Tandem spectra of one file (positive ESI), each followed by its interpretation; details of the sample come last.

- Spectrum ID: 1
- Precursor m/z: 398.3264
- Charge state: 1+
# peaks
60.081 = 11 [C3H10N+]
85.028 = 100 [C4H5O2+]
86.032 = 4
237.221 = 3
339.252 = 5 [C20H35O4+]
398.326 = 36 [C23H44NO4+ precursor]
END
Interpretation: Level 3: CAR 16:1 | C23H43NO4 | [M+H]+. Eluted at 5.1 min.

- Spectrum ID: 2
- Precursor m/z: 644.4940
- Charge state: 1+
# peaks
57.070 = 4 [C4H9+]
85.101 = 3 [C6H13+]
87.044 = 8 [C4H7O2+]
89.060 = 100 [C4H9O2+]
90.063 = 4
133.086 = 61 [C6H13O3+]
134.089 = 5
177.112 = 11 [C8H17O4+]
459.280 = 6 [C20H43O11+]
END
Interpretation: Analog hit: Polidocanol | CCCCCCCCCCCCOCCOCCOCCOCCOCCOCCOCCOCCOCCO | [M+NH4]+ | delta +44.0262 | +C2H4O. Ion C32H70NO11+, neutral C32H66O11. The scaffold is a hypothesis. Eluted at 5.9 min.

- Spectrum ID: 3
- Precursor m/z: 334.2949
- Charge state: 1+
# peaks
55.055 = 51 [C4H7+]
57.070 = 48 [C4H9+]
67.055 = 28 [C5H7+]
69.070 = 92 [C5H9+]
71.086 = 40 [C5H11+]
81.070 = 86 [C6H9+]
83.086 = 64 [C6H11+]
84.044 = 62
90.977 = 45
95.085 = 85 [C7H11+]
97.065 = 41 [C6H9O+]
97.101 = 64 [C7H13+]
107.085 = 28 [C8H11+]
109.101 = 63 [C8H13+]
115.076 = 40 [C6H11O2+]
119.086 = 41 [C9H11+]
121.101 = 31 [C9H13+]
123.117 = 83 [C9H15+]
124.120 = 42
125.096 = 37 [C8H13O+]
137.133 = 25 [C10H17+]
141.128 = 42 [C9H17O+]
161.132 = 48 [C12H17+]
163.148 = 35 [C12H19+]
245.227 = 60 [C18H29+]
263.237 = 70 [C18H31O+]
281.247 = 66 [C18H33O2+]
299.258 = 100 [C18H35O3+]
END
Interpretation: Ion formula C18H40NO4+; adduct and structure open. Eluted at 5.1 min.

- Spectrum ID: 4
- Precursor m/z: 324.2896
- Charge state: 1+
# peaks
62.060 = 100 [C2H8NO+]
67.055 = 7 [C5H7+]
69.070 = 4
81.070 = 11 [C6H9+]
95.085 = 12 [C7H11+]
109.101 = 8 [C8H13+]
123.117 = 9 [C9H15+]
155.031 = 7
277.141 = 5
324.289 = 13 [C20H38NO2+ precursor]
END
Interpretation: [M+H]+ of NAE 18:2, C20H37NO2. Eluted at 4.9 min.

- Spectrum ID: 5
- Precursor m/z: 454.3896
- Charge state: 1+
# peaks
61.040 = 12
81.070 = 39 [C6H9+]
93.070 = 12 [C7H9+]
95.086 = 27 [C7H11+]
107.086 = 17 [C8H11+]
109.101 = 36 [C8H13+]
119.086 = 12 [C9H11+]
121.101 = 19 [C9H13+]
133.086 = 14
135.117 = 32 [C10H15+]
147.117 = 12 [C11H15+]
149.133 = 22 [C11H17+]
159.117 = 13 [C12H15+]
161.133 = 25 [C12H17+]
163.148 = 15 [C12H19+]
175.148 = 18 [C13H19+]
189.164 = 18 [C14H21+]
201.164 = 18 [C15H21+]
203.180 = 13 [C15H23+]
215.179 = 23 [C16H23+]
257.226 = 18
365.320 = 14 [C27H41+]
383.331 = 63 [C27H43O+]
384.334 = 14
401.341 = 100 [C27H45O2+]
402.345 = 37
415.283 = 35
433.281 = 27
END
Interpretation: Ion C27H52NO4+, likely [M+NH4]+ of C27H48O4; structure open. Eluted at 4.9 min.

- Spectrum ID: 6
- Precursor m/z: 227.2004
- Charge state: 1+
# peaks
55.055 = 23 [C4H7+]
57.070 = 9 [C4H9+]
67.055 = 21 [C5H7+]
69.070 = 44 [C5H9+]
81.070 = 39 [C6H9+]
83.086 = 45 [C6H11+]
85.065 = 13 [C5H9O+]
90.977 = 9
93.070 = 14 [C7H9+]
95.085 = 100 [C7H11+]
97.101 = 20 [C7H13+]
99.080 = 8 [C6H11O+]
107.086 = 26 [C8H11+]
109.101 = 80 [C8H13+]
111.080 = 8 [C7H11O+]
111.117 = 8 [C8H15+]
119.086 = 12 [C9H11+]
121.101 = 34 [C9H13+]
123.080 = 9 [C8H11O+]
123.117 = 27 [C9H15+]
133.101 = 15
135.117 = 28
147.117 = 8 [C11H15+]
149.132 = 26 [C11H17+]
151.148 = 43 [C11H19+]
175.148 = 40 [C13H19+]
191.180 = 33 [C14H23+]
193.159 = 10 [C13H21O+]
END
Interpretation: Ion C14H27O2+, likely [M+H]+ of C14H26O2; structure open. Eluted at 4.9 min.

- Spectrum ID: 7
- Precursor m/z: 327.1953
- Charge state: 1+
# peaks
57.070 = 10 [C4H9+]
67.055 = 8 [C5H7+]
69.070 = 10 [C5H9+]
81.070 = 16 [C6H9+]
83.086 = 8 [C6H11+]
91.889 = 13
95.086 = 31 [C7H11+]
97.065 = 9 [C6H9O+]
97.101 = 8 [C7H13+]
107.086 = 13 [C8H11+]
109.101 = 18 [C8H13+]
119.086 = 7 [C9H11+]
123.117 = 10 [C9H15+]
135.117 = 11 [C10H15+]
143.086 = 12 [C11H11+]
161.096 = 27 [C11H13O+]
173.096 = 14 [C12H13O+]
194.192 = 8
239.107 = 15 [C16H15O2+]
245.153 = 7
250.253 = 36
251.105 = 7
281.190 = 13 [C20H25O+]
291.175 = 8 [C21H23O+]
299.200 = 47 [C20H27O2+]
299.785 = 7
300.205 = 11
327.195 = 100 [C21H27O3+ precursor]
END
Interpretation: Ion formula C21H27O3+; adduct and structure open. Eluted at 5.5 min.

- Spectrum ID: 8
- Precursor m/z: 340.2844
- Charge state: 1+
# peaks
62.060 = 100 [C2H8NO+]
67.055 = 6 [C5H7+]
69.070 = 3
71.086 = 19 [C5H11+]
81.070 = 11 [C6H9+]
83.086 = 3
90.977 = 6
95.086 = 7 [C7H11+]
99.080 = 11 [C6H11O+]
105.070 = 3
107.085 = 3
109.101 = 4 [C8H13+]
121.101 = 4 [C9H13+]
123.117 = 3
135.117 = 4
147.117 = 13 [C11H15+]
261.221 = 4 [C18H29O+]
322.274 = 77 [C20H36NO2+]
323.258 = 7 [C20H35O3+]
323.277 = 15
340.284 = 23 [C20H38NO3+ precursor]
END
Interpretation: Ion formula C20H38NO3+; adduct and structure open. Eluted at 5.0 min.

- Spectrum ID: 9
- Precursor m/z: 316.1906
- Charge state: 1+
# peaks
69.070 = 8
81.070 = 6 [C6H9+]
83.086 = 3
84.081 = 8 [C5H10N+]
86.096 = 100 [C5H12N+]
87.100 = 5
95.085 = 4
109.101 = 3
112.076 = 23 [C6H10NO+]
135.044 = 96 [C8H7O2+]
136.048 = 9
168.138 = 5
187.076 = 4 [C12H11O2+]
194.154 = 12 [C12H20NO+]
201.091 = 4
213.091 = 11 [C14H13O2+]
231.101 = 12 [C14H15O3+]
316.191 = 55 [C19H26NO3+ precursor]
END
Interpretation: [M+H]+ of C19H25NO3. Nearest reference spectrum piperettine, O=C(CCCCC=Cc1ccc2c(c1)OCO2)N1CCCCC1; the fit is partial, so an isomer is as likely. Eluted at 5.1 min.

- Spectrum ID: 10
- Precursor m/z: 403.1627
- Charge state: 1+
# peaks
67.055 = 4 [C5H7+]
69.034 = 8 [C4H5O+]
69.070 = 5 [C5H9+]
81.070 = 6 [C6H9+]
87.044 = 4 [C4H7O2+]
90.977 = 5
91.888 = 7
93.070 = 5 [C7H9+]
95.085 = 8 [C7H11+]
97.065 = 5 [C6H9O+]
99.044 = 6 [C5H7O2+]
105.070 = 59 [C8H9+]
106.073 = 4
107.086 = 4 [C8H11+]
109.101 = 5 [C8H13+]
119.049 = 32 [C8H7O+]
121.065 = 21 [C8H9O+]
123.081 = 5 [C8H11O+]
123.117 = 5 [C9H15+]
133.101 = 6 [C10H13+]
135.081 = 13 [C9H11O+]
149.133 = 4 [C11H17+]
189.164 = 12 [C14H21+]
235.096 = 6 [C13H15O4+]
267.123 = 7 [C15H18NNaO2+•]
368.167 = 5
371.136 = 12 [C21H20N2NaO3+]
403.162 = 100 [C22H24N2NaO4+ precursor]
END
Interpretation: Ion C22H24N2NaO4+, likely [M+Na]+ of C22H24N2O4; structure open. This ion alone may not settle the call. Eluted at 4.8 min.

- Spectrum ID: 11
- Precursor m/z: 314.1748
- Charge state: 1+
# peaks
69.070 = 13 [C5H9+]
84.081 = 9 [C5H10N+]
86.096 = 47 [C5H12N+]
103.054 = 10 [C8H7+]
112.076 = 64 [C6H10NO+]
113.079 = 5
131.049 = 100 [C9H7O+]
132.053 = 9
135.044 = 10 [C8H7O2+]
138.092 = 13 [C8H12NO+]
153.115 = 3
161.060 = 65 [C10H9O2+]
162.063 = 7
187.076 = 5 [C12H11O2+]
192.138 = 4
201.091 = 14 [C13H13O2+]
228.074 = 4
229.086 = 5 [C14H13O3+]
314.175 = 96 [C19H24NO3+ precursor]
END
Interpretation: Ion formula C19H24NO3+; adduct and structure open. Likely class: Benzodioxoles. Eluted at 5.0 min.

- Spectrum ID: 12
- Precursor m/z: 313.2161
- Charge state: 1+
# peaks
67.055 = 16 [C5H7+]
69.070 = 9 [C5H9+]
81.070 = 25 [C6H9+]
93.070 = 11 [C7H9+]
95.085 = 100 [C7H11+]
96.089 = 7
105.070 = 8 [C8H9+]
107.086 = 9 [C8H11+]
109.101 = 15 [C8H13+]
121.101 = 13 [C9H13+]
133.101 = 16 [C10H13+]
149.060 = 18 [C9H9O2+]
163.075 = 8 [C10H11O2+]
179.034 = 11
189.091 = 8 [C12H13O2+]
193.123 = 33 [C12H17O2+]
217.122 = 89 [C14H17O2+]
218.126 = 10
219.138 = 38 [C14H19O2+]
231.138 = 36 [C15H19O2+]
233.153 = 42 [C15H21O2+]
245.153 = 8 [C16H21O2+]
257.154 = 47 [C17H21O2+]
258.157 = 10
271.169 = 15 [C18H23O2+]
273.148 = 10
273.185 = 11 [C18H25O2+]
313.216 = 91 [C21H29O2+ precursor]
END
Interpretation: Ion formula C21H29O2+; adduct and structure open. Eluted at 5.5 min.

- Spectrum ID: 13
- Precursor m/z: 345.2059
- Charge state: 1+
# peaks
69.070 = 5 [C5H9+]
93.070 = 4
95.085 = 5 [C7H11+]
107.086 = 3
111.044 = 3
119.086 = 16 [C9H11+]
123.044 = 9 [C7H7O2+]
147.081 = 4 [C10H11O+]
161.096 = 6 [C11H13O+]
165.091 = 5 [C10H13O2+]
181.122 = 4
187.076 = 9 [C12H11O2+]
193.123 = 29 [C12H17O2+]
194.126 = 3
207.138 = 4
217.122 = 6 [C14H17O2+]
229.122 = 10 [C15H17O2+]
231.138 = 5 [C15H19O2+]
243.138 = 4
257.117 = 5 [C16H17O3+]
257.153 = 7 [C17H21O2+]
271.133 = 4
281.190 = 4
299.200 = 75 [C20H27O2+]
300.204 = 17
327.195 = 100 [C21H27O3+]
328.199 = 26
345.206 = 67 [C21H29O4+ precursor]
END
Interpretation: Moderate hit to 11-Nor-9-carboxy-.DELTA.9-THC, C(C)CCCc1cc(O)c2c(c1)OC(C)(C)C1CCC(C(=O)O)=CC21; C21H28O4 as [M+H]+. The formula is firmer than the structure. Eluted at 5.5 min.

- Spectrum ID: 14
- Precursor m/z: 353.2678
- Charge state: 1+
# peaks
57.070 = 31 [C4H9+]
67.055 = 41 [C5H7+]
69.070 = 16 [C5H9+]
71.086 = 21
79.054 = 18 [C6H7+]
81.070 = 70 [C6H9+]
91.888 = 15
93.070 = 39 [C7H9+]
95.085 = 66 [C7H11+]
105.070 = 18 [C8H9+]
107.085 = 26 [C8H11+]
109.101 = 42 [C8H13+]
119.086 = 18 [C9H11+]
121.101 = 35 [C9H13+]
123.117 = 38 [C9H15+]
133.101 = 27 [C10H13+]
135.117 = 37 [C10H15+]
145.102 = 21 [C11H13+]
149.133 = 32 [C11H17+]
159.117 = 18 [C12H15+]
163.148 = 23 [C12H19+]
173.133 = 23 [C13H17+]
203.034 = 15
243.210 = 32 [C18H27+]
261.221 = 76 [C18H29O+]
262.224 = 24
308.899 = 20
353.266 = 100 [C21H37O4+ precursor]
END
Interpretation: C21H36O4, [M+H]+: MG 18:3 or an isomer (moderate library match). Double-bond position and branching are not determined. Eluted at 6.0 min.

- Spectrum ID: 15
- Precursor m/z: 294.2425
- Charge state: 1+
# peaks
57.070 = 26 [C4H9+]
67.055 = 59 [C5H7+]
69.070 = 26 [C5H9+]
79.054 = 34 [C6H7+]
81.070 = 81 [C6H9+]
83.086 = 31 [C6H11+]
93.070 = 64 [C7H9+]
95.086 = 83 [C7H11+]
105.070 = 29 [C8H9+]
107.086 = 49 [C8H11+]
109.101 = 48 [C8H13+]
119.086 = 36 [C9H11+]
121.101 = 100 [C9H13+]
133.101 = 46 [C10H13+]
135.117 = 66 [C10H15+]
137.096 = 31 [C9H13O+]
145.101 = 35 [C11H13+]
147.117 = 35 [C11H15+]
149.133 = 28 [C11H17+]
151.112 = 28 [C10H15O+]
159.117 = 24 [C12H15+]
161.132 = 32 [C12H17+]
175.148 = 27 [C13H19+]
187.149 = 34
201.164 = 29 [C15H21+]
259.205 = 35 [C18H27O+]
277.216 = 86 [C18H29O2+]
278.219 = 25
END
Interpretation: Ion formula C18H32NO2+; adduct and structure open. Eluted at 4.9 min.

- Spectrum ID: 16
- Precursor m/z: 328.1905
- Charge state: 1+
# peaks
57.070 = 12 [C4H9+]
68.062 = 6
74.097 = 3
79.054 = 4 [C6H7+]
103.054 = 10 [C8H7+]
105.070 = 8 [C8H9+]
107.086 = 8 [C8H11+]
131.049 = 100 [C9H7O+]
132.053 = 10
135.044 = 6 [C8H7O2+]
152.107 = 4 [C9H14NO+]
161.060 = 74 [C10H9O2+]
162.063 = 8
167.130 = 20
187.075 = 5 [C12H11O2+]
205.086 = 3
227.106 = 8 [C15H15O2+]
229.122 = 7 [C15H17O2+]
328.190 = 29 [C20H26NO3+ precursor]
END
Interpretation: Ion formula C20H26NO3+; adduct and structure open. Eluted at 5.2 min.

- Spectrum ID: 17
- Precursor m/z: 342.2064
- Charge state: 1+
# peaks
57.070 = 11
67.055 = 7 [C5H7+]
69.070 = 23 [C5H9+]
81.070 = 15 [C6H9+]
83.086 = 10
84.081 = 14 [C5H10N+]
86.096 = 100 [C5H12N+]
95.086 = 24
97.101 = 9
98.096 = 11 [C6H12N+]
109.101 = 10
112.076 = 27 [C6H10NO+]
121.101 = 12
131.049 = 11 [C9H7O+]
135.044 = 82 [C8H7O2+]
135.117 = 12
136.048 = 10
161.060 = 15 [C10H9O2+]
163.075 = 8
186.149 = 18
199.112 = 8 [C14H15O+]
229.122 = 52 [C15H17O2+]
233.226 = 9
261.221 = 7
279.232 = 15
296.258 = 23
299.258 = 9
342.206 = 70 [C21H28NO3+ precursor]
END
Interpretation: Level 3: C21H27NO3 | [M+H]+ | Pipernonaline or isomer | O=C(C=CCCCCC=Cc1ccc2c(c1)OCO2)N1CCCCC1. Eluted at 5.5 min.

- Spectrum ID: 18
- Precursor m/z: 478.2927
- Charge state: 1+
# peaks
55.055 = 7 [C4H7+]
62.060 = 18 [C2H8NO+]
67.055 = 14 [C5H7+]
69.070 = 13 [C5H9+]
79.054 = 5 [C6H7+]
81.070 = 14 [C6H9+]
83.086 = 13 [C6H11+]
85.065 = 7 [C5H9O+]
90.977 = 6
93.070 = 13 [C7H9+]
95.085 = 27 [C7H11+]
97.065 = 7 [C6H9O+]
97.101 = 8 [C7H13+]
107.086 = 10 [C8H11+]
109.101 = 16 [C8H13+]
119.086 = 8 [C9H11+]
121.101 = 11 [C9H13+]
131.086 = 8 [C10H11+]
151.076 = 9 [C9H11O2+]
165.091 = 15 [C10H13O2+]
169.174 = 6
187.112 = 6 [C13H15O+]
303.951 = 5
306.279 = 100 [C20H36NO+]
307.283 = 28
337.274 = 40 [C21H37O3+]
338.276 = 16
346.249 = 6
END
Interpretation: Fragments are those of a lysophosphatidylethanolamine. Mass fits LPE 18:2, C23H44NO7P, as [M+H]+. Eluted at 5.1 min.

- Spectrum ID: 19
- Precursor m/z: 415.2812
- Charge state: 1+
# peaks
50.974 = 2
58.984 = 3
71.086 = 5 [C5H11+]
81.070 = 4 [C6H9+]
84.876 = 2
91.890 = 4
93.070 = 4 [C7H9+]
95.085 = 5 [C7H11+]
109.101 = 4 [C8H13+]
115.005 = 2
119.086 = 68 [C9H11+]
120.089 = 4
129.055 = 5 [C6H9O3+]
145.101 = 3 [C11H13+]
164.827 = 3
215.179 = 5 [C16H23+]
266.932 = 3
357.279 = 10 [C24H37O2+]
370.919 = 3
384.823 = 3
415.282 = 100 [C24H40NaO4+ precursor]
END
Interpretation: Ion formula C24H40NaO4+; adduct and structure open. Eluted at 4.9 min.
Ranked candidates for C24H40O4 [M+Na]+: Deoxycholic acid, CC(CCC(=O)O)C1CCC2C3CCC4CC(O)CCC4(C)C3CC(O)C12C: 14%; ChenoDeoxyCholic acid, CC(CCC(=O)O)C1CCC2C3C(O)CC4CC(O)CCC4(C)C3CCC12C: 9%; none of these: 77%

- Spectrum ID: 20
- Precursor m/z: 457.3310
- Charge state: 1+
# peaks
95.086 = 8 [C7H11+]
175.148 = 4 [C13H19+]
203.143 = 20 [C14H19O+]
297.222 = 4 [C21H29O+]
393.315 = 3
411.326 = 100 [C28H43O2+]
412.329 = 34
457.331 = 5 [C29H45O4+ precursor]
END
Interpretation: Ion C29H45O4+, likely [M+H]+ of C29H44O4; structure open. Eluted at 5.3 min.
Ranked candidates for C29H44O4 [M+H]+: CC1C(O)CCC2(C)C1CCC1(C)C2C(=O)C=C2C3CC(C)(C(=O)O)CCC3(C)CCC21C: 18%; CC1(C(=O)O)CCC2(C)CCC3C(=CC(=O)C4C3(C)CCC3C(C)(C)C(O)CCC34C)C2C1: 12%; CC1(C(=O)O)CCC2(C)CCC3(C)C(=CC(=O)C4C3CCC3C(C)(C)C(O)CCC43C)C2C1: 9%; CC1=C2C3=CCC4C5(C)CC(O)C(O)C(C)C5CCC4(C)C3(C)CCC2(C(=O)O)CCC1C: 7%; CC12CCC(C(=O)O)CC1C1=CC(=O)C3C4(C)CCC(O)C(C)(C)C4CCC3(C)C1(C)CC2: 5%; none of these: 49%

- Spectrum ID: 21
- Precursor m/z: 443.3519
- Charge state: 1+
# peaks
57.070 = 12 [C4H9+]
67.055 = 5 [C5H7+]
69.070 = 11 [C5H9+]
81.070 = 14 [C6H9+]
83.086 = 5 [C6H11+]
85.065 = 4
89.060 = 12
90.976 = 3
93.070 = 4
95.086 = 12 [C7H11+]
109.101 = 8 [C8H13+]
121.065 = 12 [C8H9O+]
123.117 = 5 [C9H15+]
133.086 = 9
149.096 = 5 [C10H13O+]
165.091 = 100 [C10H13O2+]
166.095 = 7
177.091 = 3
191.107 = 4
203.107 = 4 [C13H15O2+]
205.123 = 9 [C13H17O2+]
209.118 = 4
315.180 = 12
END
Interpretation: Ion formula C29H47O3+; adduct and structure open. Eluted at 5.5 min.

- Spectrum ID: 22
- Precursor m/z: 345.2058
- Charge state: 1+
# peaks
55.055 = 6 [C4H7+]
56.050 = 6
57.070 = 100 [C4H9+]
69.070 = 10 [C5H9+]
81.070 = 43 [C6H9+]
85.065 = 63 [C5H9O+]
91.890 = 12
93.070 = 7 [C7H9+]
95.085 = 17 [C7H11+]
97.065 = 6 [C6H9O+]
99.044 = 7 [C5H7O2+]
101.023 = 10 [C4H5O3+]
107.086 = 8 [C8H11+]
109.101 = 10 [C8H13+]
121.101 = 12 [C9H13+]
123.080 = 5 [C8H11O+]
123.117 = 49 [C9H15+]
124.120 = 11
129.055 = 8 [C6H9O3+]
138.128 = 12
147.065 = 8 [C6H11O4+]
193.050 = 6 [C10H9O4+]
227.106 = 5 [C15H15O2+]
243.137 = 23 [C16H19O2+]
271.133 = 8 [C17H19O3+]
327.195 = 43 [C21H27O3+]
328.198 = 13
345.206 = 12 [C21H29O4+ precursor]
END
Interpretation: Ion formula C21H29O4+; adduct and structure open. Eluted at 4.9 min.

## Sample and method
Sample origin: Homo sapiens
Instrument: Q Exactive
Material: stool
Method: positive mode, Q Exactive
Clinical group: schizophrenia
Study: Schizophrenia and aging study
Repository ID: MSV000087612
